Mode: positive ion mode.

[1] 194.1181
194.1180 100 C11H16NO2+ precursor
80.0497 24 C5H6N+ (C6H10O2 lost)
89.0598 23
135.0443 19 C8H7O2+ (C3H9N lost)
133.0763 6
178.0864 6 C10H12NO2+ (CH4 lost)
58.0656 6 C3H8N+ (C8H8O2 lost)
96.0446 6 C5H6NO+ (C6H10O lost)
133.0860 5
148.1125 5 C10H14N+ (CH2O2 lost)
87.0442 5 C4H7O2+ (C7H9N lost)
95.0603 4
150.0915 4 C9H12NO+ (C2H4O lost)
177.1026 4
176.0707 3
69.0703 3 C5H9+ (C6H7NO2 lost)
176.1072 3 C11H14NO+ (H2O lost)
101.0597 3 C5H9O2+ (C6H7N lost)
135.0806 3 C9H11O+ (C2H5NO lost)
140.0710 3 C7H10NO2+ (C4H6 lost)
149.1074 2
178.0503 2
Composition C11H16NO2+; not identified further. It comes off at 0.8 min.

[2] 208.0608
162.0551 100 C9H8NO2+ (CH2O2 lost)
163.0584 10
208.0608 9 C10H10NO4+ precursor
C10H10NO4+; most likely C10H9NO4 as [M+H]+. No structure assigned. It comes off at 0.8 min.

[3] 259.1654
259.1654 100 C12H23N2O4+ precursor
101.0598 28 C5H9O2+ (C7H14N2O2 lost)
198.1129 7 C10H16NO3+ (C2H7NO lost)
55.0548 5 C4H7+
86.0966 4 C5H12N+ (C7H11NO4 lost)
197.1290 4 C10H17N2O2+ (C2H6O2 lost)
132.1023 4 C6H14NO2+ (C6H9NO2 lost)
216.1232 3 C10H18NO4+ (C2H5N lost)
243.1342 3 C11H19N2O4+ (CH4 lost)
159.1129 2 C7H15N2O2+ (C5H8O2 lost)
149.0838 2
170.1178 2 C9H16NO2+ (C3H7NO2 lost)
121.0650 2 C8H9O+ (C4H14N2O3 lost)
84.0446 2 C4H6NO+ (C8H17NO3 lost)
100.0757 2 C5H10NO+ (C7H13NO3 lost)
83.0493 2 C5H7O+ (C7H16N2O3 lost)
214.0867 2
102.0632 2
242.1753 2
150.0915 1 C9H12NO+ (C3H11NO3 lost)
138.0918 1 C8H12NO+ (C4H11NO3 lost)
152.1071 1 C9H14NO+ (C3H9NO3 lost)
Composition C12H23N2O4+; not identified further. It comes off at 0.8 min.

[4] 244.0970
244.0971 100 C14H14NO3+ precursor
123.0443 12 C7H7O2+ (C7H7NO lost)
108.0445 8 C6H6NO+ (C8H8O2 lost)
122.0603 5 C7H8NO+ (C7H6O2 lost)
126.0553 3 C6H8NO2+ (C8H6O lost)
86.0602 3 C4H8NO+ (C10H6O2 lost)
100.1122 2
98.0602 2 C5H8NO+ (C9H6O2 lost)
166.0865 1
227.1028 1
100.0758 1
134.0604 1 C8H8NO+ (C6H6O2 lost)
124.0477 1
183.1133 1
209.0925 1
109.0479 1
109.0524 1
Composition C14H14NO3+; not identified further. It comes off at 0.8 min.

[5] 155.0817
155.0817 100 C7H11N2O2+ precursor
127.0868 44 C6H11N2O+ (CO lost)
97.0649 43 C6H9O+ (CH2N2O lost)
110.0602 30 C6H8NO+ (CH3NO lost)
95.0857 27
139.0758 23
111.0806 21
113.9639 19
113.0962 18
109.0650 18
93.0700 15
67.0546 14 C5H7+ (C2H4N2O2 lost)
137.0714 13 C7H9N2O+ (H2O lost)
81.0701 13 C6H9+ (CH2N2O2 lost)
112.0760 13 C6H10NO+ (HNCO lost)
138.0553 12 C7H8NO2+ (NH3 lost)
138.0918 12
95.0493 11 C6H7O+ (CH4N2O lost)
72.9374 11
109.1014 10
110.0715 10
79.0545 9 C6H7+ (CH4N2O2 lost)
Composition C7H11N2O2+; not identified further. It comes off at 0.8 min.

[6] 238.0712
192.0658 100 C10H10NO3+ (CH2O2 lost)
192.1022 38
238.0712 36 C11H12NO5+ precursor
220.0970 14
193.0694 11
164.0707 10 C9H10NO2+ (C2H2O3 lost)
193.1058 4
C11H12NO5+; most likely C11H11NO5 as [M+H]+. No structure assigned. It comes off at 0.8 min.

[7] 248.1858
100.0758 100 C5H10NO+ (C7H16O3 lost)
156.1020 80
155.1068 79 C9H15O2+ (C3H11NO2 lost)
167.1070 79 C10H15O2+ (C2H11NO2 lost)
185.1174 61 C10H17O3+ (C2H9NO lost)
109.0653 56 C7H9O+ (C5H17NO3 lost)
149.0827 54
248.1866 53 C12H26NO4+ precursor
127.0757 52 C7H11O2+ (C5H15NO2 lost)
112.0761 50 C6H10NO+ (C6H16O3 lost)
184.0976 46
101.0600 45 C5H9O2+ (C7H17NO2 lost)
125.0966 37 C8H13O+ (C4H13NO3 lost)
202.1809 36 C11H24NO2+ (CH2O2 lost)
202.1082 36
81.0338 35 C5H5O+ (C7H21NO3 lost)
70.0656 34 C4H8N+ (C8H18O4 lost)
130.0869 33 C6H12NO2+ (C6H14O2 lost)
204.1027 32
85.0650 32 C5H9O+ (C7H17NO3 lost)
197.0817 31
232.0971 31
Composition C12H26NO4+; not identified further. It comes off at 0.8 min.

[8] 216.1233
198.1129 100 C10H16NO3+ (H2O lost)
138.0917 43 C8H12NO+ (C2H6O3 lost)
152.1072 15 C9H14NO+ (CH2O2 + H2O lost)
199.1163 11
216.1231 10 C10H18NO4+ precursor
180.1021 6 C10H14NO2+ (2 H2O lost)
C10H18NO4+; most likely C10H17NO4 as [M+H]+. No structure assigned. It comes off at 0.8 min.
Ranked candidates for C10H17NO4 [M+H]+: 20% 2-(cyclopentylamino)pentanedioic acid, O=C(O)CCC(NC1CCCC1)C(=O)O | 80% not listed

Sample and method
Species: Homo sapiens
MS platform: Q Exactive
Study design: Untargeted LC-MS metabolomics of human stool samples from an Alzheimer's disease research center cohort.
Material: stool
Study: U19 Stanford ADRC Samples
